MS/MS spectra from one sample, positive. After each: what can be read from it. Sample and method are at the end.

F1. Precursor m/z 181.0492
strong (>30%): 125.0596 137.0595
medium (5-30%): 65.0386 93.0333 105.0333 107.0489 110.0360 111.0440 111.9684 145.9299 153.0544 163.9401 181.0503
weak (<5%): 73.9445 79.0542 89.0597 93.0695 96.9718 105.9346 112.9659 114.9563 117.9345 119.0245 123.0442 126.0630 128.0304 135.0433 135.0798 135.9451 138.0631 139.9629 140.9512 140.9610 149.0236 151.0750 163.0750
Composition C9H9O4+; not identified further. RT = 3.7 min

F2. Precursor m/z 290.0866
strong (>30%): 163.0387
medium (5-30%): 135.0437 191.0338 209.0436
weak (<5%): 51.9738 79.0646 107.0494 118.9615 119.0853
Composition C11H16NO8+; not identified further. RT = 3.3 min

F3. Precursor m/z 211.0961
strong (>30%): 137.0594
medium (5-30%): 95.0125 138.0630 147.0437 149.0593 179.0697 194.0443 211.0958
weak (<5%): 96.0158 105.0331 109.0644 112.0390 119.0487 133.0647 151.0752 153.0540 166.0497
Composition C11H15O4+; not identified further. RT = 3.3 min

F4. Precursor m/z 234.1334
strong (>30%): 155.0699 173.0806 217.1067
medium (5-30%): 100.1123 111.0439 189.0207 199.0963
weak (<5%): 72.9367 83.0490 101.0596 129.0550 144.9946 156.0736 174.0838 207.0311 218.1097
Composition C10H20NO5+; not identified further. RT = 3.3 min

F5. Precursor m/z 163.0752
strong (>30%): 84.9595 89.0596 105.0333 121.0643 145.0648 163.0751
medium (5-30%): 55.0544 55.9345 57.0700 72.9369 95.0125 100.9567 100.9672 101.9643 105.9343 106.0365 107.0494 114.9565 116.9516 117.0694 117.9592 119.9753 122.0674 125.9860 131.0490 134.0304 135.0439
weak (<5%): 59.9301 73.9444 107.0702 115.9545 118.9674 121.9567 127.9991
Composition C10H11O2+; not identified further. Possibly formed in the source. RT = 3.3 min

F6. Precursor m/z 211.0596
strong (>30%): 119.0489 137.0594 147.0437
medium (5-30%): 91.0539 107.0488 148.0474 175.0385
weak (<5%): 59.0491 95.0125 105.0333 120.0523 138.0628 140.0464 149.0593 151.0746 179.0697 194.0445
Composition C10H11O5+; not identified further. RT = 3.5 min

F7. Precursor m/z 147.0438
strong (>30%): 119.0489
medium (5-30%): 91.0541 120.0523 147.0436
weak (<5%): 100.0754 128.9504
Composition C9H7O2+; not identified further. RT = 3.5 min

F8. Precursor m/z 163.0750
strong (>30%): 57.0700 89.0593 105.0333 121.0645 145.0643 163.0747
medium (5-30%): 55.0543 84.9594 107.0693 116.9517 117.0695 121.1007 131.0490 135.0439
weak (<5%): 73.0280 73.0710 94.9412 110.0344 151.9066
Composition C10H11O2+; not identified further. RT = 3.5 min

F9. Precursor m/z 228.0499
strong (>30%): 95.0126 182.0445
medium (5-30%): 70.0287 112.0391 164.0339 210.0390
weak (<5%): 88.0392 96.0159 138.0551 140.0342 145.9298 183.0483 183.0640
Likely formula C9H9NO6 ([M+H]+, ion C9H10NO6+). RT = 3.5 min.
Candidates for C9H9NO6 [M+H]+, with the chance of each: 2-(furan-2-carbonylamino)butanedioic acid, O=C(O)CC(NC(=O)c1ccco1)C(=O)O (in silico), p=0.18 | none of these, p=0.82

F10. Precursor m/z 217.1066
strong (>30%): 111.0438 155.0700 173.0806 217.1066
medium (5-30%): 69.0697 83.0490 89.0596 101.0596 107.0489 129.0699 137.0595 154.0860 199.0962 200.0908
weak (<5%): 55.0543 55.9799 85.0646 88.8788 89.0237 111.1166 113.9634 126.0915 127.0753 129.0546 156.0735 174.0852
Composition C10H17O5+; not identified further. RT = 3.5 min

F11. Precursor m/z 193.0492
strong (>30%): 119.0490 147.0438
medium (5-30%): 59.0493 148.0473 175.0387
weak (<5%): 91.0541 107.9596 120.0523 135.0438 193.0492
Likely formula C10H8O4 ([M+H]+, ion C10H9O4+). RT = 3.5 min

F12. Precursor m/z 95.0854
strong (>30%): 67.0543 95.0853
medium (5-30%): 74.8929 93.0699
Composition C7H11+; not identified further. RT = 3.5 min

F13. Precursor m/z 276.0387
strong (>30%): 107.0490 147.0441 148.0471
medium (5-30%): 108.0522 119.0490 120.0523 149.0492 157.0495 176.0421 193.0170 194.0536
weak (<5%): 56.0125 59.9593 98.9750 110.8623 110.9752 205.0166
No confident match or formula. RT = 3.5 min

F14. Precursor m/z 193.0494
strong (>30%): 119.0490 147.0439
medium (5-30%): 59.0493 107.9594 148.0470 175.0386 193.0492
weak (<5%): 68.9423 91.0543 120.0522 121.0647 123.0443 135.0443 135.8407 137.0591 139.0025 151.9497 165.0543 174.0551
Composition C10H9O4+; not identified further. Possibly formed in the source. RT = 3.3 min

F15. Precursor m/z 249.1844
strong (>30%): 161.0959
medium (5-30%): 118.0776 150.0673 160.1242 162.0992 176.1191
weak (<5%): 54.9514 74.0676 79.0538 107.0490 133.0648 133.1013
Composition C16H25O2+; not identified further. RT = 3.5 min

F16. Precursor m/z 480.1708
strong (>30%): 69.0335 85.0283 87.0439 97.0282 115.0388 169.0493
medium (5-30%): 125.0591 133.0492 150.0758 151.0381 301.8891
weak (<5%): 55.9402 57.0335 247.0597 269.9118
Likely formula C19H26O13 ([M+NH4]+, ion C19H30NO13+). RT = 3.2 min.
Candidates for C19H26O13 [M+NH4]+, with the chance of each: COc1cc(C(=O)OC2OC(CO)C(O)C(O)C2OC2OCC(O)(CO)C2O)ccc1O, p=0.05 | COc1cc(C(=O)O)ccc1OC1OC(COC2OCC(O)(CO)C2O)C(O)C(O)C1O (in silico), p=0.04 | COc1cc(C(=O)O)ccc1OC1OC(CO)C(O)C(O)C1OC1OCC(O)(CO)C1O (in silico), p=0.03 | none of these, p=0.88

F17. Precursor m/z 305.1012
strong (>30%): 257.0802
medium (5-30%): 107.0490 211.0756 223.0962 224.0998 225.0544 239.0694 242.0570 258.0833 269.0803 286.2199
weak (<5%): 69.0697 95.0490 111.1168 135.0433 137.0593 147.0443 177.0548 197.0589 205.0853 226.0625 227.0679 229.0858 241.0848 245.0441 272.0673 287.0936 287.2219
Likely formula C16H16O6 ([M+H]+, ion C16H17O6+). RT = 3.6 min

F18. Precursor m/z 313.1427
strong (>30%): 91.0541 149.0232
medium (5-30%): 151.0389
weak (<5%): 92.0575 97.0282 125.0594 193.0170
Benzyl butyl phthalate, CCCCOC(=O)c1ccccc1C(=O)OCc1ccccc1 or a close isomer (C19H20O4, [M+H]+). RT = 3.6 min.
Candidates for C19H20O4 [M+H]+, with the chance of each: Benzyl butyl phthalate, CCCCOC(=O)c1ccccc1C(=O)OCc1ccccc1, p=0.48 | none of these, p=0.52

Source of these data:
The study covers: Aspergillaceae sp., Meruliaceae sp.
Mass spectrometer: Q Exactive Plus
Preparation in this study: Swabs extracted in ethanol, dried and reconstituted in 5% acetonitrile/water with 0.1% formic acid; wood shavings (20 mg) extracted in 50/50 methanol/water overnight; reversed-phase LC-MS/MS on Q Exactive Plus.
Study design: Thirty wood species were naturally inoculated, wetted and held at high humidity to study microbial growth. Ethanol swab extracts of the microbial growth (SE) and methanol/water extracts of unwetted wood shavings (WS) were analysed by LC-MS/MS to relate wood chemistry to microbial growth.
Material: unwetted wood shavings
Extract: 50/50 methanol/water
Project: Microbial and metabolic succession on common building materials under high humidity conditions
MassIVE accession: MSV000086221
